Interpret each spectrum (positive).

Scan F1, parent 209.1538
MZ:81.0701, rel_int:25.47, annotation:C6H9+
MZ:93.0700, rel_int:30.67, annotation:C7H9+
MZ:95.0859, rel_int:23.81, annotation:C7H11+
MZ:99.0441, rel_int:80.40, annotation:C5H7O2+
MZ:105.0701, rel_int:31.64, annotation:C8H9+
MZ:107.0856, rel_int:45.11, annotation:C8H11+
MZ:109.0650, rel_int:23.95, annotation:C7H9O+
MZ:109.1012, rel_int:22.33, annotation:C8H13+
MZ:121.0649, rel_int:21.43, annotation:C8H9O+
MZ:121.1010, rel_int:28.88, annotation:C9H13+
MZ:123.1168, rel_int:35.44, annotation:C9H15+
MZ:131.0855, rel_int:70.01, annotation:C10H11+
MZ:133.1013, rel_int:99.14, annotation:C10H13+
MZ:147.1172, rel_int:40.73, annotation:C11H15+
MZ:149.0961, rel_int:23.56, annotation:C10H13O+
MZ:149.1326, rel_int:37.21, annotation:C11H17+
MZ:151.1118, rel_int:58.76, annotation:C10H15O+
MZ:163.1488, rel_int:26.90, annotation:C12H19+
MZ:173.1328, rel_int:100.00, annotation:C13H17+
MZ:181.0648, rel_int:25.72
MZ:191.1433, rel_int:83.33, annotation:C13H19O+
MZ:209.1540, rel_int:88.60, annotation:C13H21O2+ precursor
-> Composition C13H21O2+; not identified further. Confidence 1.00. It comes off at 492 s.

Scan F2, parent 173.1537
MZ:75.0442, rel_int:3.76
MZ:86.0966, rel_int:6.02
MZ:90.9032, rel_int:3.49
MZ:95.0857, rel_int:8.58, annotation:C7H11+
MZ:97.1010, rel_int:4.81, annotation:C7H13+
MZ:99.0801, rel_int:3.94
MZ:100.1122, rel_int:47.51
MZ:109.1016, rel_int:5.33, annotation:C8H13+
MZ:110.1046, rel_int:7.40
MZ:111.0445, rel_int:3.54
MZ:115.1119, rel_int:9.42, annotation:C7H15O+
MZ:117.0700, rel_int:3.27
MZ:117.0911, rel_int:100.00, annotation:C6H13O2+
MZ:128.1437, rel_int:25.90
MZ:129.0542, rel_int:3.87
MZ:131.0861, rel_int:6.80
MZ:145.1014, rel_int:17.00
MZ:149.9406, rel_int:6.02
MZ:155.0711, rel_int:4.46
MZ:155.0856, rel_int:4.00
MZ:158.1090, rel_int:3.36
MZ:173.1548, rel_int:18.88, annotation:C10H21O2+ precursor
-> Ion C10H21O2+, likely [M+H]+ of C10H20O2; structure open. Confidence 0.91. It comes off at 493 s.

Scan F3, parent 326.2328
MZ:81.0701, rel_int:6.38, annotation:C6H9+
MZ:93.0702, rel_int:6.93, annotation:C7H9+
MZ:97.0649, rel_int:5.51, annotation:C6H9O+
MZ:107.0857, rel_int:7.14, annotation:C8H11+
MZ:109.1014, rel_int:3.10
MZ:111.0440, rel_int:4.58, annotation:C6H7O2+
MZ:121.1009, rel_int:4.03, annotation:C9H13+
MZ:126.0915, rel_int:3.27
MZ:149.1328, rel_int:59.03, annotation:C11H17+
MZ:154.1226, rel_int:2.71
MZ:157.0497, rel_int:3.94
MZ:167.1432, rel_int:21.50, annotation:C11H19O+
MZ:172.1335, rel_int:6.63, annotation:C9H18NO2+
MZ:184.1699, rel_int:28.25, annotation:C11H22NO+
MZ:193.0266, rel_int:7.82
MZ:250.2169, rel_int:3.45
MZ:263.1643, rel_int:3.25
MZ:266.2117, rel_int:34.03, annotation:C16H28NO2+
MZ:276.1962, rel_int:5.72, annotation:C17H26NO2+
MZ:294.2068, rel_int:100.00, annotation:C17H28NO3+
MZ:309.1706, rel_int:3.52
MZ:326.2327, rel_int:29.57, annotation:C18H32NO4+ precursor
-> Composition C18H32NO4+; not identified further. Confidence 1.00. It comes off at 493 s.

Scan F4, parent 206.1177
MZ:100.0760, rel_int:6.75, annotation:C5H10NO+
MZ:105.0699, rel_int:2.35, annotation:C8H9+
MZ:116.0525, rel_int:1.64
MZ:132.0894, rel_int:1.25
MZ:133.0288, rel_int:6.81, annotation:C8H5O2+
MZ:134.0602, rel_int:11.06, annotation:C8H8NO+
MZ:134.0697, rel_int:1.56
MZ:135.0439, rel_int:5.35, annotation:C8H7O2+
MZ:135.0809, rel_int:5.58, annotation:C9H11O+
MZ:135.1040, rel_int:1.49
MZ:146.1049, rel_int:1.25
MZ:162.0915, rel_int:16.00, annotation:C10H12NO+
MZ:206.1177, rel_int:100.00, annotation:C12H16NO2+ precursor
-> Composition C12H16NO2+; not identified further. Confidence 1.00. It comes off at 495 s.

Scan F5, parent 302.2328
MZ:81.0701, rel_int:8.06, annotation:C6H9+
MZ:85.0650, rel_int:26.61, annotation:C5H9O+
MZ:95.0856, rel_int:10.85, annotation:C7H11+
MZ:105.0700, rel_int:8.71, annotation:C8H9+
MZ:107.0856, rel_int:21.46, annotation:C8H11+
MZ:113.0598, rel_int:15.30, annotation:C6H9O2+
MZ:119.0858, rel_int:10.85, annotation:C9H11+
MZ:121.1014, rel_int:8.11, annotation:C9H13+
MZ:133.1013, rel_int:7.99, annotation:C10H13+
MZ:143.0858, rel_int:8.64, annotation:C11H11+
MZ:157.1014, rel_int:10.68, annotation:C12H13+
MZ:159.1171, rel_int:18.24, annotation:C12H15+
MZ:161.1327, rel_int:8.83, annotation:C12H17+
MZ:173.1326, rel_int:7.32, annotation:C13H17+
MZ:177.1276, rel_int:6.09
MZ:191.1432, rel_int:13.34, annotation:C13H19O+
MZ:199.1482, rel_int:29.71, annotation:C15H19+
MZ:209.1539, rel_int:53.76, annotation:C13H21O2+
MZ:217.1590, rel_int:36.69, annotation:C15H21O+
MZ:235.1696, rel_int:64.79, annotation:C15H23O2+
MZ:249.1856, rel_int:7.57, annotation:C16H25O2+
MZ:253.1802, rel_int:100.00, annotation:C15H25O3+
-> Composition C16H32NO4+; not identified further. Confidence 0.99. It comes off at 496 s.

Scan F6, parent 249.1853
MZ:95.0856, rel_int:17.85, annotation:C7H11+
MZ:97.1012, rel_int:17.38, annotation:C7H13+
MZ:101.0962, rel_int:11.27, annotation:C6H13O+
MZ:111.0806, rel_int:11.93, annotation:C7H11O+
MZ:115.1119, rel_int:100.00, annotation:C7H15O+
MZ:117.0911, rel_int:67.43, annotation:C6H13O2+
MZ:119.0856, rel_int:34.28, annotation:C9H11+
MZ:121.1012, rel_int:11.51, annotation:C9H13+
MZ:133.1013, rel_int:23.16, annotation:C10H13+
MZ:147.0806, rel_int:12.28, annotation:C10H11O+
MZ:147.1169, rel_int:19.90, annotation:C11H15+
MZ:173.1326, rel_int:31.13, annotation:C13H17+
MZ:173.1538, rel_int:80.03, annotation:C10H21O2+
MZ:175.1117, rel_int:14.27, annotation:C12H15O+
MZ:189.1277, rel_int:11.86, annotation:C13H17O+
MZ:189.1638, rel_int:43.77, annotation:C14H21+
MZ:191.1434, rel_int:15.45, annotation:C13H19O+
MZ:203.1795, rel_int:15.81, annotation:C15H23+
MZ:207.1745, rel_int:43.53, annotation:C14H23O+
MZ:213.1636, rel_int:17.08, annotation:C16H21+
MZ:231.1746, rel_int:96.88, annotation:C16H23O+
MZ:249.1850, rel_int:81.79, annotation:C16H25O2+ precursor
-> Composition C16H25O2+; not identified further. Confidence 1.00. It comes off at 498 s.

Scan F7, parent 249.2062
MZ:83.0857, rel_int:9.19, annotation:C6H11+
MZ:95.0856, rel_int:12.38, annotation:C7H11+
MZ:97.1013, rel_int:17.64, annotation:C7H13+
MZ:109.1010, rel_int:10.53, annotation:C8H13+
MZ:111.0804, rel_int:9.78, annotation:C7H11O+
MZ:115.1119, rel_int:100.00, annotation:C7H15O+
MZ:117.0911, rel_int:66.60, annotation:C6H13O2+
MZ:119.0856, rel_int:27.91, annotation:C9H11+
MZ:121.1013, rel_int:9.91, annotation:C9H13+
MZ:133.1012, rel_int:17.16, annotation:C10H13+
MZ:147.0807, rel_int:12.35
MZ:147.1169, rel_int:17.74, annotation:C11H15+
MZ:173.1326, rel_int:25.42
MZ:173.1538, rel_int:78.42, annotation:C10H21O2+
MZ:175.1120, rel_int:12.52
MZ:189.1280, rel_int:13.39
MZ:189.1639, rel_int:35.25
MZ:191.1430, rel_int:11.30
MZ:203.1795, rel_int:9.77
MZ:207.1745, rel_int:30.62
MZ:213.1637, rel_int:12.12
MZ:231.1747, rel_int:76.76
-> Ion C13H29O4+, likely [M+H]+ of C13H28O4; structure open. Likely class: Organooxygen compounds. Confidence 0.93. It comes off at 499 s.

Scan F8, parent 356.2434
MZ:95.0856, rel_int:35.06, annotation:C7H11+
MZ:101.0234, rel_int:11.74, annotation:C4H5O3+
MZ:107.0856, rel_int:12.13, annotation:C8H11+
MZ:119.0857, rel_int:24.35, annotation:C9H11+
MZ:123.0807, rel_int:12.21, annotation:C8H11O+
MZ:127.0756, rel_int:15.60, annotation:C7H11O2+
MZ:133.1014, rel_int:27.44, annotation:C10H13+
MZ:135.0806, rel_int:35.13, annotation:C9H11O+
MZ:137.0962, rel_int:13.64, annotation:C9H13O+
MZ:141.0909, rel_int:9.18, annotation:C8H13O2+
MZ:151.1120, rel_int:19.45, annotation:C10H15O+
MZ:161.0963, rel_int:25.66, annotation:C11H13O+
MZ:165.0913, rel_int:15.14, annotation:C10H13O2+
MZ:175.1120, rel_int:53.56, annotation:C12H15O+
MZ:179.1069, rel_int:57.81, annotation:C11H15O2+
MZ:193.1225, rel_int:35.25, annotation:C12H17O2+
MZ:207.1016, rel_int:38.72
MZ:275.2001, rel_int:11.16, annotation:C18H27O2+
MZ:285.1853, rel_int:39.43, annotation:C19H25O2+
MZ:303.1958, rel_int:100.00, annotation:C19H27O3+
MZ:321.2060, rel_int:49.66, annotation:C19H29O4+
MZ:339.2166, rel_int:46.14, annotation:C19H31O5+
-> Ion C19H34NO5+, likely [M+NH4]+ of C19H30O5; structure open. Confidence 0.99. It comes off at 499 s.

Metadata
Source given for the study: environmental samples
Instrument: Q Exactive
Study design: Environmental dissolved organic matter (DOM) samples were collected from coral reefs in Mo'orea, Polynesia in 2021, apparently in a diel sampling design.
Setting: coral reef
Material: reef water dissolved organic matter
Data set: Moorea2021 Diel PearlJam Recharge
Keywords: Coral reefs, DOM
